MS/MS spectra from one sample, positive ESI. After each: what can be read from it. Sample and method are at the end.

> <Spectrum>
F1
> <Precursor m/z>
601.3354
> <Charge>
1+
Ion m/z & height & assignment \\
399.2402 & 10 &  \\
302.1756 & 18 &  \\
301.1704 & 19 & C21H21N2+ \\
300.1705 & 75 &  \\
282.1907 & 5 &  \\
273.1791 & 9 &  \\
272.1762 & 65 & C16H22N3O+ \\
263.1422 & 5 &  \\
204.1049 & 17 &  \\
203.1036 & 100 & C8H15N2O4+ \\
187.0848 & 17 &  \\
183.1151 & 5 &  \\
159.0911 & 8 &  \\
141.1031 & 50 & C7H13N2O+ \\
132.0817 & 5 & C9H10N+ \\
130.0658 & 11 & C9H8N+ \\
115.0915 & 5 &  \\
86.0974 & 22 & C5H12N+ \\
//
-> Likely formula C30H44N6O7 ([M+H]+, ion C30H45N6O7+). Class: Polypeptides. RT 2.7 min.
Structure candidates for C30H44N6O7 [M+H]+, most likely first: CC(C)CC(N)C(=O)NC(Cc1c[nH]c2ccccc12)C(=O)NC(C(=O)N1CCCC1C(=O)NC(CO)C(=O)O)C(C)C (in silico) (15%); CCC(C)C(N)C(=O)NC(Cc1c[nH]c2ccccc12)C(=O)NC(C(=O)N1CCCC1C(=O)NC(CO)C(=O)O)C(C)C (in silico) (5%); something else (80%)

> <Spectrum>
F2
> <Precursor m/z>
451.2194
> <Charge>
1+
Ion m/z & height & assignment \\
224.1066 & 18 &  \\
223.1084 & 25 & C11H15N2O3+ \\
211.1119 & 12 & C15H15O+ \\
202.1217 & 8 &  \\
201.1233 & 58 & C9H17N2O3+ \\
183.1132 & 36 & C9H15N2O2+ \\
175.1207 & 12 & C6H15N4O2+ \\
156.1020 & 11 & C8H14NO2+ \\
134.0975 & 15 & C9H12N+ \\
121.0841 & 19 &  \\
120.0820 & 100 & C8H10N+ \\
116.0703 & 10 & C5H10NO2+ \\
110.0707 & 11 &  \\
103.0553 & 9 & C8H7+ \\
102.0550 & 10 & C4H8NO2+ \\
86.0974 & 12 & C5H12N+ \\
84.0794 & 12 &  \\
84.0456 & 11 & C4H6NO+ \\
//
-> Likely formula C21H30N4O7 ([M+H]+, ion C21H31N4O7+). Class: Polypeptides. RT 2.4 min.
Structure candidates for C21H30N4O7 [M+H]+, most likely first: CC(C)C(NC(=O)C(N)CCC(=O)O)C(=O)NC(Cc1ccccc1)C(=O)NCC(=O)O (in silico) (20%); something else (80%)

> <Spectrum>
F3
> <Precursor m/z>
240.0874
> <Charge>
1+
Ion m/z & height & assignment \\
220.0857 & 4 &  \\
213.0330 & 39 &  \\
180.1194 & 5 &  \\
179.0878 & 4 &  \\
170.9203 & 4 &  \\
167.0271 & 4 &  \\
161.0675 & 5 &  \\
149.0162 & 8 &  \\
141.0384 & 5 &  \\
140.0345 & 77 & C6H6NO3+ \\
123.0977 & 4 &  \\
122.0244 & 65 & C6H4NO2+ \\
121.0634 & 6 &  \\
112.0401 & 100 & C5H6NO2+ \\
94.0292 & 50 & C5H4NO+ \\
90.0392 & 5 &  \\
84.0820 & 11 & C5H10N+ \\
84.0453 & 5 & C4H6NO+ \\
//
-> Likely formula C11H13NO5 ([M+H]+, ion C11H14NO5+). Class: Pyridines and derivatives. RT 1.0 min.

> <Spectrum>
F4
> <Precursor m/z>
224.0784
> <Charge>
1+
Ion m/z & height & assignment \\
210.9083 & 3 &  \\
179.0762 & 5 &  \\
178.0732 & 100 & C7H8N5O+ (CH2O2 lost) \\
162.0483 & 3 &  \\
161.0458 & 18 & C7H5N4O+ (CH5NO2 lost) \\
156.0327 & 4 &  \\
153.0410 & 13 & C5H5N4O2+ (C3H5NO lost) \\
151.1232 & 3 &  \\
144.0491 & 3 &  \\
136.0525 & 5 &  \\
136.0167 & 4 &  \\
135.0307 & 22 & C5H3N4O+ (C3H7NO2 lost) \\
134.0341 & 3 &  \\
128.0487 & 3 &  \\
121.0661 & 5 &  \\
106.0676 & 3 &  \\
91.0515 & 3 &  \\
81.0337 & 5 & C5H5O+ \\
//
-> Likely formula C8H9N5O3 ([M+H]+, ion C8H10N5O3+). Class: Carboxylic acids and derivatives. RT 1.1 min.
Structure candidates for C8H9N5O3 [M+H]+, most likely first: 2-[(6-oxo-1,7-dihydropurin-2-yl)amino]propanoic acid, CC(Nc1nc2nc[nH]c2c(=O)[nH]1)C(=O)O (47%); N2-Carboxyethyl-guanine, O=C(O)CCNc1nc2nc[nH]c2c(=O)[nH]1 (8%); something else (45%)

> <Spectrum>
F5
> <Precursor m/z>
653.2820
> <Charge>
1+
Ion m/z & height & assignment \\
622.0544 & 11 &  \\
618.9559 & 10 &  \\
476.0226 & 10 &  \\
460.0726 & 9 &  \\
453.8324 & 9 &  \\
437.1572 & 9 &  \\
395.0762 & 11 &  \\
381.1518 & 15 &  \\
380.1458 & 32 &  \\
362.1368 & 21 &  \\
302.0877 & 14 &  \\
248.1022 & 10 &  \\
217.0793 & 23 &  \\
203.1050 & 100 & C11H14F3+ \\
189.0920 & 10 &  \\
175.0803 & 13 &  \\
136.0757 & 47 & C8H10NO+ \\
97.0306 & 13 & C2H6FO3+ \\
//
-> Best formula C36H39F3N2O6 as [M+H]+; not identified further. RT 2.0 min.

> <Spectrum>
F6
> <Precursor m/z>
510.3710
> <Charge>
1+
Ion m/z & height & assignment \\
449.2565 & 18 &  \\
431.2545 & 12 &  \\
415.2839 & 13 &  \\
370.3545 & 29 &  \\
369.3513 & 69 & C27H45+ \\
201.1659 & 12 & C15H21+ \\
189.1631 & 15 &  \\
161.1346 & 45 &  \\
149.1337 & 21 & C11H17+ \\
147.1180 & 62 & C11H15+ \\
142.0266 & 100 & C2H9NO4P+ \\
135.1168 & 24 & C10H15+ \\
133.1015 & 19 & C10H13+ \\
121.1010 & 17 & C9H13+ \\
109.1018 & 27 & C8H13+ \\
105.0701 & 12 & C8H9+ \\
95.0859 & 32 & C7H11+ \\
83.0864 & 12 & C6H11+ \\
//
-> C29H52NO4P, [M+H]+: C1CC2C(CC=C3CC(OP(=O)(O)OCCN)CCC32C)C2CCC(C(C)CCCC(C)C)C12C or an isomer (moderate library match). RT 6.0 min.

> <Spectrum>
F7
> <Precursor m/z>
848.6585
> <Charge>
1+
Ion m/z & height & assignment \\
848.6610 & 100 & precursor \\
845.0908 & 2 &  \\
793.6007 & 3 & C46H84NO7P+• \\
792.5873 & 8 &  \\
782.5646 & 3 &  \\
780.8618 & 2 &  \\
672.5202 & 3 &  \\
668.5916 & 2 &  \\
455.8828 & 2 &  \\
378.9170 & 4 &  \\
296.0525 & 3 &  \\
278.0417 & 4 &  \\
260.0282 & 4 &  \\
242.9468 & 3 &  \\
226.9526 & 7 &  \\
200.9511 & 3 &  \\
184.0758 & 11 & C12H10NO+ \\
158.9659 & 7 &  \\
//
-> Lipid: PC O-42:6 (C50H90NO7P, [M+H]+). Only the total of carbons and double bonds is known. RT 7.0 min.

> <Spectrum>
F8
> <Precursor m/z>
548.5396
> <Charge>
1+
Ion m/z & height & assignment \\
546.8553 & 5 &  \\
545.3829 & 7 &  \\
519.7651 & 5 &  \\
437.2558 & 5 &  \\
412.2960 & 4 &  \\
347.1978 & 5 &  \\
283.2891 & 8 &  \\
282.2849 & 6 &  \\
274.9771 & 4 &  \\
265.2739 & 14 &  \\
264.2701 & 100 & C18H34N+ \\
253.2641 & 5 &  \\
252.2731 & 10 &  \\
252.2442 & 4 &  \\
158.9644 & 4 &  \\
105.0723 & 4 &  \\
95.0857 & 6 & C7H11+ \\
80.9522 & 5 &  \\
//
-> Lipid: Cer 18:1;O2/18:0 (C36H71NO3, [M+H-H2O]+). RT 6.8 min.

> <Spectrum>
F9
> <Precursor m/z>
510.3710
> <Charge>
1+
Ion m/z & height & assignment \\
369.3524 & 85 & C27H45+ \\
273.2584 & 25 & C20H33+ \\
243.2207 & 21 &  \\
215.1781 & 32 &  \\
189.1637 & 19 & C14H21+ \\
187.1474 & 26 &  \\
175.1478 & 49 &  \\
161.1331 & 57 & C12H17+ \\
147.1177 & 87 & C11H15+ \\
142.0277 & 100 & C2H9NO4P+ \\
135.1167 & 21 & C10H15+ \\
123.1181 & 23 & C9H15+ \\
121.1008 & 24 & C9H13+ \\
109.1037 & 59 &  \\
105.0709 & 42 & C8H9+ \\
95.0862 & 41 & C7H11+ \\
83.0852 & 20 & C6H11+ \\
81.0696 & 64 & C6H9+ \\
//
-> Level 3: C29H52NO4P | [M+H]+ | CC(C)CCCC(C)C1CCC2C3CC=C4CC(OP(=O)(O)OCCN)CCC4(C)C3CCC12C or isomer. RT 5.5 min.

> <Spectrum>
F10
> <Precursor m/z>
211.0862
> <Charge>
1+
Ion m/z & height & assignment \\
211.0868 & 100 & precursor \\
202.8938 & 5 &  \\
193.0778 & 34 & C13H9N2+ (H2O lost) \\
192.0689 & 8 & C13H8N2+• \\
189.9853 & 5 &  \\
182.1564 & 9 &  \\
176.9379 & 6 &  \\
169.0768 & 69 & C11H9N2+ (C2H2O lost) \\
155.1526 & 7 &  \\
150.8914 & 5 &  \\
139.0106 & 8 &  \\
138.1277 & 6 &  \\
131.9314 & 7 &  \\
115.0556 & 7 & C9H7+ (C4H4N2O lost) \\
98.9864 & 8 &  \\
97.9924 & 7 &  \\
94.0740 & 7 &  \\
82.9424 & 7 &  \\
//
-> Likely formula C13H10N2O ([M+H]+, ion C13H11N2O+). RT 4.4 min.
Structure candidates for C13H10N2O [M+H]+, most likely first: 1-acetyl beta carboline, CC(=O)c1nccc2c1[nH]c1ccccc12 (22%); something else (78%)

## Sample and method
Sample origin: Prevotella oris
Acquired on: maXis
Preparation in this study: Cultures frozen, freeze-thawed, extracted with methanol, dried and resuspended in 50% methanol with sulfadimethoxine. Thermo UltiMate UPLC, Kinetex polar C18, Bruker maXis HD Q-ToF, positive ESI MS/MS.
Sample metadata: strain: Prevotella oris F0302; time: 72 h anaerobic incubation; extract: methanol; method: polar C18 reverse phase, positive ESI, maXis Q-ToF; medium: fecal culture medium with bile salts; material: bacterial culture
Project: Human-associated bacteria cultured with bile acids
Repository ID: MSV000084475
